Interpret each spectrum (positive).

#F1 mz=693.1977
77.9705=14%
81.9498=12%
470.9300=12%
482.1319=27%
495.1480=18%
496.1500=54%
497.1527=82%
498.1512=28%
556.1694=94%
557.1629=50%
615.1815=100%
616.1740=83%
No annotation. tR 93 s. Energy setting: 50.

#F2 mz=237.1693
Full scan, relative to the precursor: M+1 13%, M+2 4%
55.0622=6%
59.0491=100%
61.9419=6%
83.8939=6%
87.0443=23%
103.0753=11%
Likely formula C11H24O5 ([M+H]+, ion C11H25O5+). (p = 0.96). tR 55 s. Energy setting: 50.
Ranked candidates for C11H24O5 [M+H]+: 0.36 1,1-diethoxy-2-[2-(2-methoxyethoxy)ethoxy]ethane, CCOC(COCCOCCOC)OCC; 0.64 not listed
Peak assignments: 59.0491: C3H7O+ loss of C8H18O4; 87.0443: C4H7O2+ loss of C7H18O3; 103.0753: C5H11O2+ loss of C6H14O3

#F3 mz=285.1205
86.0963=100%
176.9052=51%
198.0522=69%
Ion formula C14H18N2NaO3+; adduct and structure open. This ion alone may not settle the call. (p = 0.98). tR 193 s. Energy setting: 50.
Peak assignments: 86.0963: C5H12N+ loss of C9H6NNaO3; 198.0522: C10H9NNaO2+ loss of C4H9NO

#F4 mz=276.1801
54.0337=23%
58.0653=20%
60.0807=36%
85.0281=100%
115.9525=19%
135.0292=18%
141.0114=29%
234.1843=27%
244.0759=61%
Ion formula C13H26NO5+; adduct and structure open. Class: Fatty Acyls. (p = 0.96). tR 174 s. Energy setting: 50.
Peak assignments: 54.0337: C3H4N+; 58.0653: C3H8N+; 60.0807: C3H10N+; 85.0281: C4H5O2+ loss of C9H21NO3; 135.0292: C4H7O5+ loss of C9H19N

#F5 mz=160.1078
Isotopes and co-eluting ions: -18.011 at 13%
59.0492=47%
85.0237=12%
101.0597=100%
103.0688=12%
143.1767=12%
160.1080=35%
Likely formula C6H13N3O2 ([M+H]+, ion C6H14N3O2+). (p = 0.92). tR 122 s. Energy setting: 50.
Ranked candidates for C6H13N3O2 [M+H]+: 0.42 Guanidinobutyric acid methyl ester, COC(=O)CCCNC(=N)N; 0.12 delta-guanidinovaleric acid, N=C(N)NCCCCC(=O)O; 0.03 3-(diaminomethylideneamino)propyl acetate, CC(=O)OCCCNC(=N)N (in silico); 0.43 not listed
Peak assignments: 59.0492: C3H7O+ loss of C3H7N3O; 101.0597: C5H9O2+ loss of CH5N3; 160.1080: C6H14N3O2+ precursor

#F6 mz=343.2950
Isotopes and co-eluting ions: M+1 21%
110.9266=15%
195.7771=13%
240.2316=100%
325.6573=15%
Ion formula C19H39N2O3+; adduct and structure open. Class: Carboxylic acids and derivatives. (p = 1.00). tR 58 s. Energy setting: 50.
Peak assignments: 240.2316: C15H30NO+ loss of C4H9NO2

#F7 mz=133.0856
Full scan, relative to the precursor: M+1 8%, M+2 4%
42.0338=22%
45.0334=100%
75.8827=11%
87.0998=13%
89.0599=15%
Ion formula C6H13O3+; adduct and structure open. May be an in-source fragment. (p = 1.00). tR 62 s. Energy setting: 50.
Peak assignments: 45.0334: C2H5O+ loss of C4H8O2; 89.0599: C4H9O2+ loss of C2H4O

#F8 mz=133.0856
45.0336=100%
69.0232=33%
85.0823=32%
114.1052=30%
Ion formula C6H13O3+; adduct and structure open. May be an in-source fragment. (p = 1.00). tR 88 s. Energy setting: 50.
Peak assignments: 45.0336: C2H5O+ loss of C4H8O2

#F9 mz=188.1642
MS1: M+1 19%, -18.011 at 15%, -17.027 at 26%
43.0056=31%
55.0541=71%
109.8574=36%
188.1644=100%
Ion formula C10H22NO2+; adduct and structure open. (p = 0.93). tR 101 s. Energy setting: 50.
Peak assignments: 55.0541: C4H7+ loss of C6H15NO2; 188.1644: C10H22NO2+ precursor

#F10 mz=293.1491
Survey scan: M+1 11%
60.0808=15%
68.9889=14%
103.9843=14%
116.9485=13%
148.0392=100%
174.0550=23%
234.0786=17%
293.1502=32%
Ion formula C15H21N2O4+; adduct and structure open. (p = 0.98). tR 109 s. Energy setting: 50.
Peak assignments: 60.0808: C3H10N+; 148.0392: C8H6NO2+ loss of C7H15NO2; 174.0550: C10H8NO2+ loss of C5H13NO2; 293.1502: C15H21N2O4+ precursor

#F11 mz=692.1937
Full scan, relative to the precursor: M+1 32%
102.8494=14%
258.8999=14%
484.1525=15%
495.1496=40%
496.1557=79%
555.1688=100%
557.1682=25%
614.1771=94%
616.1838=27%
Unassigned. tR 90 s. Energy setting: 50.

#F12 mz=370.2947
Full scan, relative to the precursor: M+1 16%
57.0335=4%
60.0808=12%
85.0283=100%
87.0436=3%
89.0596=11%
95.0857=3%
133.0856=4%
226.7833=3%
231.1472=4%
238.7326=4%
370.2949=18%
Ion formula C21H40NO4+; adduct and structure open. (p = 1.00). tR 56 s. Energy setting: 50.
Peak assignments: 60.0808: C3H10N+; 85.0283: C4H5O2+; 370.2949: C21H40NO4+ precursor

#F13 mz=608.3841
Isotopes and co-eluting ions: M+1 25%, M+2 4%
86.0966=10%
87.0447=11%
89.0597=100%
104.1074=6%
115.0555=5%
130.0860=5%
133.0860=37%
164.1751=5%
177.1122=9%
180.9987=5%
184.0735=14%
Best structure, with high confidence: HO-PEG13-OH, OCCOCCOCCOCCOCCOCCOCCOCCOCCOCCOCCOCCOCCO (C26H54O14, [M+NH4]+). (p = 0.94). tR 56 s. Energy setting: 50.
Ranked candidates for C26H54O14 [M+NH4]+: 0.94 HO-PEG13-OH, OCCOCCOCCOCCOCCOCCOCCOCCOCCOCCOCCOCCOCCO; 0.06 not listed
Peak assignments: 87.0447: C4H7O2+; 89.0597: C4H9O2+ (piece *CCOCCO); 133.0860: C6H13O3+ (piece *CCOCCOCCO); 177.1122: C8H17O4+ (piece *CCOCCOCCOCCO); 184.0735: C9H12O4+•

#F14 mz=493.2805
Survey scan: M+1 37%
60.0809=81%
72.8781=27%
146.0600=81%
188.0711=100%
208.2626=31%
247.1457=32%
Ion formula C28H37N4O4+; adduct and structure open. (p = 0.97). tR 188 s. Energy setting: 50.
Ranked candidates for C14H19N2O2 [2M+H]+: 0.30 Hypaphorine, C[N+](C)(C)C(Cc1c[nH]c2ccccc12)C(=O)O; 0.70 not listed
Peak assignments: 60.0809: C3H10N+; 146.0600: C9H8NO+; 188.0711: C11H10NO2+

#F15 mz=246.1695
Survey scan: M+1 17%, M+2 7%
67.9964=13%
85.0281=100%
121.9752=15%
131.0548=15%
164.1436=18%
Ion formula C12H24NO4+; adduct and structure open. (p = 0.99). tR 73 s. Energy setting: 50.
Peak assignments: 85.0281: C4H5O2+ loss of C8H19NO2; 164.1436: C11H18N+ loss of CH6O4

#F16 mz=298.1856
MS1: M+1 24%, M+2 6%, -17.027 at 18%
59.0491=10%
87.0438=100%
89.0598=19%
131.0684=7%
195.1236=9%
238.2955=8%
Likely formula C12H24O7 ([M+NH4]+, ion C12H28NO7+). (p = 0.94). tR 55 s. Energy setting: 50.
Ranked candidates for C12H24O7 [M+NH4]+: 0.18 O=CCOCCOCCOCCOCCOCCO; 0.06 1,4,7,10,13,16-hexaoxacyclooctadecan-2-ol, OC1COCCOCCOCCOCCOCCO1; 0.76 not listed
Peak assignments: 59.0491: C3H7O+; 87.0438: C4H7O2+; 89.0598: C4H9O2+

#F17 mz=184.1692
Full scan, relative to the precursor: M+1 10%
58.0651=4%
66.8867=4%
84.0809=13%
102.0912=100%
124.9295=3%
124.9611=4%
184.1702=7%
Ion formula C11H22NO+; adduct and structure open. (p = 0.99). tR 96 s. Energy setting: 50.
Peak assignments: 58.0651: C3H8N+ loss of C8H14O; 84.0809: C5H10N+ loss of C6H12O; 102.0912: C5H12NO+ loss of C6H10; 184.1702: C11H22NO+ precursor

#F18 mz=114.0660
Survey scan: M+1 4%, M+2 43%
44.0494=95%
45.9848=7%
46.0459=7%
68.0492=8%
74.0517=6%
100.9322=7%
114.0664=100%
Likely formula C4H7N3O ([M+H]+, ion C4H8N3O+). (p = 0.92). tR 150 s. Energy setting: 50.
Ranked candidates for C4H7N3O [M+H]+: 0.34 Creatinine, CN1CC(=O)NC1=N; 0.66 not listed
Peak assignments: 44.0494: C2H6N+ loss of C2H2N2O; 114.0664: C4H8N3O+ precursor

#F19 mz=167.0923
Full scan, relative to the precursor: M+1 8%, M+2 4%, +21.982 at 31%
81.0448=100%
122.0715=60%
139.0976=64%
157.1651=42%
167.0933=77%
Likely formula C7H10N4O ([M+H]+, ion C7H11N4O+). (p = 0.91). tR 171 s. Energy setting: 50.
Ranked candidates for C7H10N4O [M+H]+: 0.42 4-amino-5-formamidomethyl-2-methylpyrimidine, Cc1ncc(CNC=O)c(N)n1; 0.58 not listed
Peak assignments: 81.0448: C4H5N2+ loss of C3H6N2O; 122.0715: C6H8N3+ loss of CH3NO; 139.0976: C6H11N4+ loss of CO; 167.0933: C7H11N4O+ precursor

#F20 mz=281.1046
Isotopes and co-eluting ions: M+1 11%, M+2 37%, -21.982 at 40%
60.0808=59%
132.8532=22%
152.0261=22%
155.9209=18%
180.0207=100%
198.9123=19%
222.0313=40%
Ion formula C14H18ClN2O2+; adduct and structure open. (p = 1.00). tR 135 s. Energy setting: 50.
Peak assignments: 60.0808: C3H10N+; 152.0261: C8H7ClN+ loss of C6H11NO2; 180.0207: C9H7ClNO+ loss of C5H11NO; 222.0313: C11H9ClNO2+ loss of C3H9N

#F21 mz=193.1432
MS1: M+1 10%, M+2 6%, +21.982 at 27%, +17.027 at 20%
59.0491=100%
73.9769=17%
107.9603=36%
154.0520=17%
Ion formula C9H21O4+; adduct and structure open. (p = 0.95). tR 56 s. Energy setting: 50.
Peak assignments: 59.0491: C3H7O+ loss of C6H14O3

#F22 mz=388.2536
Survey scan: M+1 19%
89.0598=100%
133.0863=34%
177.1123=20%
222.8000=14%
Best structure, with high confidence: Octaethylene glycol, OCCOCCOCCOCCOCCOCCOCCOCCO (C16H34O9, [M+NH4]+). (p = 0.90). tR 58 s. Energy setting: 50.
Ranked candidates for C16H34O9 [M+NH4]+: 0.90 Octaethylene glycol, OCCOCCOCCOCCOCCOCCOCCOCCO; 0.10 not listed
Peak assignments: 89.0598: C4H9O2+ (piece *CCOCCO); 133.0863: C6H13O3+ (piece *CCOCCOCCO); 177.1123: C8H17O4+ (piece *CCOCCOCCOCCO)

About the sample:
Organism: Homo sapiens (uninfected)
MS platform: Thermo Orbitrap Exploris 240
This injection: treatment: vehicle (DMSO); time: 12 h; health: uninfected; material: red blood cells; chromatography: HILIC; Atlantis Premier BEH Z-HILIC (100 x 2.1mm, 1.7um)
Title: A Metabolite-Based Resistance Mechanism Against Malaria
